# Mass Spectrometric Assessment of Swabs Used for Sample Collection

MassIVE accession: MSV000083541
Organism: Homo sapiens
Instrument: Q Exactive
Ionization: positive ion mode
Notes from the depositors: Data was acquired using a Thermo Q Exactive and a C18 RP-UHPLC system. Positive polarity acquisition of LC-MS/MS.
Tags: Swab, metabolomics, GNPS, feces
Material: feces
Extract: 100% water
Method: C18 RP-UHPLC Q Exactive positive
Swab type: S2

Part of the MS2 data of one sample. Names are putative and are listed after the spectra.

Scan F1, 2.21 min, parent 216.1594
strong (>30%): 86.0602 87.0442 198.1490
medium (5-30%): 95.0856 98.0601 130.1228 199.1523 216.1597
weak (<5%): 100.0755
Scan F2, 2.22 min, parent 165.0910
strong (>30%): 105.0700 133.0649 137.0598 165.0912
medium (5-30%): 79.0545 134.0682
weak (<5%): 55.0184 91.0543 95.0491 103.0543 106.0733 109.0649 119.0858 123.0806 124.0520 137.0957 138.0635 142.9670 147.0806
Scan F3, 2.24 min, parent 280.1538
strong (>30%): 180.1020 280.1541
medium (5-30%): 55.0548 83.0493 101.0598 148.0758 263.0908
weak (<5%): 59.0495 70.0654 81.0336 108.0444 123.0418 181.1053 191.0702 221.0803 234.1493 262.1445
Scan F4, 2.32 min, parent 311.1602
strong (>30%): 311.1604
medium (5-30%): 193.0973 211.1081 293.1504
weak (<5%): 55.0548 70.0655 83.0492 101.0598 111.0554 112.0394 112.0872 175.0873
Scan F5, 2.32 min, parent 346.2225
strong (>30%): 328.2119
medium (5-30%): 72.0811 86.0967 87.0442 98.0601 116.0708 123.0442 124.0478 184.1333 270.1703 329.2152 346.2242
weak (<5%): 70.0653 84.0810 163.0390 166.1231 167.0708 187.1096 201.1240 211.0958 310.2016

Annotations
F1 (216.1594): Likely formula C11H21NO3 ([M+H]+, ion C11H22NO3+). Class: Carboxylic acids and derivatives.
F2 (165.0910): The precursor loses C2H4 (ethylene) to 137.0598, CH4O (methanol) to 133.0649. Isoeugenol, C10H12O2, [M+H]+, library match (level 2). SMILES CC=Cc1ccc(O)c(OC)c1. Class: Benzenoids / Phenols.
F3 (280.1538): Main product ions: 180.1020 C10H14NO2+, 101.0598 C5H9O2+. Tentative composition C15H22NO4+. Estimated probability 0.74.
F4 (311.1602): Fragment formulas: 293.1504 C15H21N2O4+, 211.1081 C10H15N2O3+, 193.0973 C10H13N2O2+. Tentative composition C15H23N2O5+. Estimated probability 0.68.
Chance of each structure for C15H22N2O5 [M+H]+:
  31% 5-[[3-(4-carboxybutoxy)-2-pyridinyl]amino]pentanoic acid, O=C(O)CCCCNc1ncccc1OCCCCC(=O)O
  3% O=C(O)CCCCN(CCCCC(=O)O)c1ncccc1O (in silico)
  66% not listed
F5 (346.2225): Assigned ions: 328.2119 C17H30NO5+, 270.1703 C14H24NO4+, 123.0442 C7H7O2+. Best formula C17H31NO6 as [M+H]+; not identified further.
